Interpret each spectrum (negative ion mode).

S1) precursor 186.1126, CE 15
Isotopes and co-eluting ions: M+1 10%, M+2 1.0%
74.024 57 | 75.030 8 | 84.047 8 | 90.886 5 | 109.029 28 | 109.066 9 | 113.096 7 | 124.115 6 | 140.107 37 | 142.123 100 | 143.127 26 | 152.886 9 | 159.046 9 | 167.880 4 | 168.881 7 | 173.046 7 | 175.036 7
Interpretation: Composition C9H16NO3-; not identified further. (p = 0.93). Eluted at 4.3 min.
Peak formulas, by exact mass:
  74.024 = C2H4NO2-
  84.047 = C4H6NO-
  109.029 = C6H5O2- (loss of C3H11NO)
  109.066 = C7H9O- (loss of C2H7NO2)
  140.107 = C8H14NO- (loss of CH2O2)
  142.123 = C8H16NO- (loss of CO2)

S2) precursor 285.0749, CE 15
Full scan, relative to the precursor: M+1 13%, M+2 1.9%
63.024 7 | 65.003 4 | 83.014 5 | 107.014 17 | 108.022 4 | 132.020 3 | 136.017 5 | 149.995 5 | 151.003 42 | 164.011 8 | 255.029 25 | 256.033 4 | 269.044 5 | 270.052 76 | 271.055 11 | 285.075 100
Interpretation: Likely formula C16H14O5 ([M-H]-, ion C16H13O5-). (p = 0.95). Eluted at 7.2 min.
Peak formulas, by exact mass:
  63.024 = C5H3-
  65.003 = C4HO-
  83.014 = C4H3O2-
  269.044 = C15H9O5- (loss of CH4)
  285.075 = C16H13O5- (precursor)

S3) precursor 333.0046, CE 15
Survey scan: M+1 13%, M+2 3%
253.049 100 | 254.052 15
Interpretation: Likely formula C15H10O7S ([M-H]-, ion C15H9O7S-). Class: Isoflavonoids. (p = 0.99). Eluted at 3.2 min.
Peak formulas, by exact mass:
  253.049 = C15H9O4- (loss of SO3)

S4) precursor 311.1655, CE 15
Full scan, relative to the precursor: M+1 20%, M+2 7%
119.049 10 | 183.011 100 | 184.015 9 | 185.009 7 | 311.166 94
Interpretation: Likely formula C17H28O3S ([M-H]-, ion C17H27O3S-). Class: Benzene and substituted derivatives. (p = 0.98). Eluted at 9.4 min.
Structure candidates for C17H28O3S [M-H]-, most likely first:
  0.13 4-undecan-3-ylbenzenesulfonic acid, CCCCCCCCC(CC)c1ccc(S(=O)(=O)O)cc1
  0.11 4-undecan-6-ylbenzenesulfonic acid, CCCCCC(CCCCC)c1ccc(S(=O)(=O)O)cc1
  0.07 C11-LAS, CCCCCCC(CCCC)c1ccc(S(=O)(=O)O)cc1
  0.07 4-undecan-2-ylbenzenesulfonic acid, CCCCCCCCCC(C)c1ccc(S(=O)(=O)O)cc1
  0.62 other
Peak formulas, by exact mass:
  119.049 = C8H7O-
  183.011 = C8H7O3S-
  311.166 = C17H27O3S- (precursor)

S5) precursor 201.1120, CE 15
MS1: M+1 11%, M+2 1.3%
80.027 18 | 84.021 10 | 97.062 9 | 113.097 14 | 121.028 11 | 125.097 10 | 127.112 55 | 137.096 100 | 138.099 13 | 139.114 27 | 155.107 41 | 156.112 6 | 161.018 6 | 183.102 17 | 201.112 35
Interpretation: Composition C10H17O4-; not identified further. (p = 1.00). Eluted at 5.8 min.
Peak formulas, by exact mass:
  113.097 = C7H13O- (loss of C3H4O3)
  121.028 = C7H5O2- (loss of C3H12O2)
  125.097 = C8H13O- (loss of C2H4O3)
  127.112 = C8H15O- (loss of C2H2O3)
  137.096 = C9H13O- (loss of CH2O2 + H2O)
  139.114 = C9H15O- (loss of CH2O3)
  155.107 = C9H15O2- (loss of CH2O2)
  183.102 = C10H15O3- (loss of H2O)
  201.112 = C10H17O4- (precursor)

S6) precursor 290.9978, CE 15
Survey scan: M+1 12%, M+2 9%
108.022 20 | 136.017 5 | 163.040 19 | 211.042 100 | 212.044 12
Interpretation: Likely formula C10H12O6S2 ([M-H]-, ion C10H11O6S2-). Class: Organooxygen compounds. (p = 1.00). Eluted at 3.8 min.
Structure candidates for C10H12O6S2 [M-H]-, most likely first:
  0.14 CSCCC(=O)c1ccc(O)c(OS(=O)(=O)O)c1 (in silico)
  0.06 CSCCC(=O)c1ccc(OS(=O)(=O)O)c(O)c1 (in silico)
  0.80 other
Peak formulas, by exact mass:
  163.040 = C9H7O3-
  211.042 = C10H11O3S- (loss of SO3)

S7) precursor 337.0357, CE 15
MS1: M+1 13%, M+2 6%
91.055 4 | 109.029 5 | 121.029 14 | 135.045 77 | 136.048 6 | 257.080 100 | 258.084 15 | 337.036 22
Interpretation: Likely formula C15H14O7S ([M-H]-, ion C15H13O7S-). (p = 0.97). Eluted at 4.8 min.
Peak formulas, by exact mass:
  91.055 = C7H7-
  109.029 = C6H5O2-
  121.029 = C7H5O2-
  135.045 = C8H7O2-
  257.080 = C15H13O4- (loss of SO3)
  337.036 = C15H13O7S- (precursor)

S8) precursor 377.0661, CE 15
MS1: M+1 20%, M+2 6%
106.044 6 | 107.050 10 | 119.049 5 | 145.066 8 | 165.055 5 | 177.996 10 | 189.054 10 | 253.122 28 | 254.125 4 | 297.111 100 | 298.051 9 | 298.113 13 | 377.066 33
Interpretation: Likely formula C18H18O7S ([M-H]-, ion C18H17O7S-). (p = 0.91). Eluted at 5.8 min.
Structure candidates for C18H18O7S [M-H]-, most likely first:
  0.39 Enterolactone 3''-sulfate, O=C1OCC(Cc2cccc(OS(=O)(=O)O)c2)C1Cc1cccc(O)c1
  0.33 Enterolactone 3'-sulfate, O=C1OCC(Cc2cccc(O)c2)C1Cc1cccc(OS(=O)(=O)O)c1
  0.28 other
Peak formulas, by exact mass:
  107.050 = C7H7O-
  119.049 = C8H7O-
  145.066 = C10H9O-
  165.055 = C9H9O3-
  253.122 = C17H17O2-
  297.111 = C18H17O4- (loss of SO3)
  377.066 = C18H17O7S- (precursor)

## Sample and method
MS platform: Waters SYNAPT G2-S
